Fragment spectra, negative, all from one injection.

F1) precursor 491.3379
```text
57.0345 | 0.03 "C3H5O-"
59.0138 | 0.05 "C2H3O2-"
71.0502 | 0.07 "C4H7O-"
73.0294 | 0.06 "C3H5O2-"
145.0295 | 0.03 "C9H5O2-"
207.1386 | 0.06 "C13H19O2-"
239.1449 | 0.02 "C17H19O-"
255.1757 | 0.04 "C18H23O-"
273.1849 | 0.03
321.2068 | 0.03 "C19H29O4-"
407.2963 | 0.02 "C28H39O2-"
425.3074 | 0.03 "C28H41O3-"
429.2945 | 0.03
455.3159 | 0.07 "C29H43O4-"
457.3371 | 0.04
473.3275 | 0.36 "C29H45O5-"
474.3322 | 0.03
491.3390 | 1.00 "C29H47O6- (precursor)"
```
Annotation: Ion C29H47O6-, likely [M-H]- of C29H48O6; structure open. Collision energy 27.5.

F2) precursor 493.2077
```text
59.0138 | 0.04 "C2H3O2-"
71.0138 | 0.04 "C3H3O2-"
133.0296 | 0.36 "C8H5O2-"
135.0452 | 0.21 "C8H7O2-"
161.0244 | 1.00 "C9H5O3-"
179.0349 | 0.12 "C9H7O4-"
183.1388 | 0.05 "C11H19O2-"
375.2744 | 0.04
493.2078 | 0.78 "C25H33O10- (precursor)"
```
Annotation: Ion C25H33O10-, likely [M-H]- of C25H34O10; structure open. Class: Cinnamic acids and derivatives. Collision energy 27.5.

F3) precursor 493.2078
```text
133.0295 | 0.37 "C8H5O2-"
135.0452 | 0.09 "C8H7O2-"
161.0243 | 1.00 "C9H5O3-"
179.0349 | 0.04 "C9H7O4-"
493.2076 | 0.77 "C25H33O10- (precursor)"
```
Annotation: Ion C25H33O10-, likely [M-H]- of C25H34O10; structure open. Class: Cinnamic acids and derivatives. Collision energy 27.5.

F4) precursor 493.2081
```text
133.0295 | 0.34 "C8H5O2-"
135.0452 | 0.09 "C8H7O2-"
161.0243 | 1.00 "C9H5O3-"
179.0347 | 0.05 "C9H7O4-"
493.2076 | 0.76 "C25H33O10- (precursor)"
```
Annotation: Ion C25H33O10-, likely [M-H]- of C25H34O10; structure open. Class: Cinnamic acids and derivatives. Collision energy 27.5.

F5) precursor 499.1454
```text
59.0136 | 0.04 "C2H3O2-"
67.0189 | 0.09 "C4H3O-"
71.0138 | 0.06 "C3H3O2-"
85.0296 | 0.05 "C4H5O2-"
87.0087 | 0.13 "C3H3O3-"
93.0346 | 0.76 "C6H5O-"
111.0452 | 0.11 "C6H7O2-"
119.0502 | 0.32 "C8H7O-"
155.0350 | 0.03 "C7H7O4-"
163.0401 | 0.22 "C9H7O3-"
173.0454 | 0.28 "C7H9O5-"
191.0560 | 0.71 "C7H11O6-"
277.0553 | 0.05
337.0772 | 0.24 "C12H17O11-"
499.1467 | 1.00 "C22H27O13- (precursor)"
```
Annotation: Ion C22H27O13-, likely [M-H]- of C22H28O13; structure open. Collision energy 27.5.

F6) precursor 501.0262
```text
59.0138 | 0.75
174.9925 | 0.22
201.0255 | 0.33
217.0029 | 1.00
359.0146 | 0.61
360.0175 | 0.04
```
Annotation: No confident match or formula. Collision energy 27.5.

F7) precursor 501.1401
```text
117.0346 | 0.25 "C8H5O-"
119.0502 | 0.15 "C8H7O-"
132.0216 | 0.12
134.0373 | 0.13 "C8H6O2-•"
145.0295 | 1.00 "C9H5O2-"
160.0165 | 0.52
161.0605 | 0.06 "C10H9O2-"
163.0400 | 0.16 "C9H7O3-"
175.0399 | 0.62 "C10H7O3-"
187.0396 | 0.05 "C11H7O3-"
193.0504 | 0.18 "C10H9O4-"
217.0506 | 0.06 "C12H9O4-"
235.0611 | 0.07 "C12H11O5-"
265.0712 | 0.09
307.0820 | 0.24 "C15H15O7-"
337.0920 | 0.09
501.1395 | 0.09 "C25H25O11- (precursor)"
```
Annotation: Ion C25H25O11-, likely [M-H]- of C25H26O11; structure open. Collision energy 27.5.

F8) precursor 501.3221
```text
57.0343 | 0.01 "C3H5O-"
71.0502 | 0.02 "C4H7O-"
83.0504 | 0.01 "C5H7O-"
387.2903 | 0.02 "C25H39O3-"
421.3126 | 0.04 "C29H41O2-"
423.2918 | 0.01 "C28H39O3-"
437.3054 | 0.06 "C29H41O3-"
439.3220 | 0.26 "C29H43O3-"
439.3827 | 0.01
440.3246 | 0.02
455.3181 | 0.03 "C29H43O4-"
457.3348 | 0.04
483.3112 | 0.10 "C30H43O5-"
501.3223 | 1.00 "C30H45O6- (precursor)"
```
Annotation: Composition C30H45O6-; not identified further. Class: Prenol lipids. Collision energy 27.5.

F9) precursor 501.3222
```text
71.0503 | 0.04 "C4H7O-"
83.0502 | 0.01 "C5H7O-"
109.0657 | 0.02 "C7H9O-"
341.2481 | 0.01 "C23H33O2-"
353.2493 | 0.01 "C24H33O2-"
359.2595 | 0.05 "C23H35O3-"
371.2580 | 0.04
383.2599 | 0.01 "C25H35O3-"
389.2891 | 0.01
407.2942 | 0.02
421.3159 | 0.01
423.2888 | 0.01
439.3202 | 0.03
441.3002 | 0.02
453.3000 | 0.01
457.3322 | 0.08 "C29H45O4-"
483.3128 | 0.04 "C30H43O5-"
501.3221 | 1.00 "C30H45O6- (precursor)"
```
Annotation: Composition C30H45O6-; not identified further. Collision energy 27.5.

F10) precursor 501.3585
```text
406.2872 | 0.05
423.3269 | 0.09 "C29H43O2-"
469.3320 | 1.00 "C30H45O4-"
470.3356 | 0.10
```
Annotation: Ion C31H49O5-, likely [M-H]- of C31H50O5; structure open. Class: Prenol lipids. Collision energy 27.5.

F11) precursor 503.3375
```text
60.9929 | 0.04 "CHO3-"
71.0502 | 0.07 "C4H7O-"
205.1594 | 0.03 "C14H21O-"
355.2657 | 0.02 "C24H35O2-"
369.2799 | 0.03 "C25H37O2-"
389.2804 | 0.02
407.2947 | 0.06
409.3106 | 0.02 "C28H41O2-"
423.3276 | 0.07 "C29H43O2-"
439.3218 | 0.03 "C29H43O3-"
441.3373 | 0.25 "C29H45O3-"
442.3399 | 0.03
455.3168 | 0.02 "C29H43O4-"
457.3309 | 0.05
459.3489 | 0.01 "C29H47O4-"
473.3260 | 0.09
485.3271 | 0.09 "C30H45O5-"
503.3376 | 1.00 "C30H47O6- (precursor)"
```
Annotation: Composition C30H47O6-; not identified further. Collision energy 27.5.

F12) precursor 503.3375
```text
68.9035 | 0.01
71.0673 | 0.01
95.1134 | 0.01
136.9019 | 0.01
366.4329 | 0.01
393.3190 | 0.01
401.2855 | 0.01 "C29H37O-"
407.2965 | 0.02 "C28H39O2-"
409.3122 | 0.03 "C28H41O2-"
421.3105 | 0.04 "C29H41O2-"
425.3043 | 0.01
441.3368 | 0.07 "C29H45O3-"
442.3408 | 0.01
453.2979 | 0.02
457.3315 | 0.04
473.3261 | 0.03
485.3278 | 0.05 "C30H45O5-"
503.3377 | 1.00 "C30H47O6- (precursor)"
```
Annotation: Composition C30H47O6-; not identified further. Class: Prenol lipids. Collision energy 27.5.

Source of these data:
Source given for the study: Rosa multiflora
Mass spectrometer: Q Exactive
Data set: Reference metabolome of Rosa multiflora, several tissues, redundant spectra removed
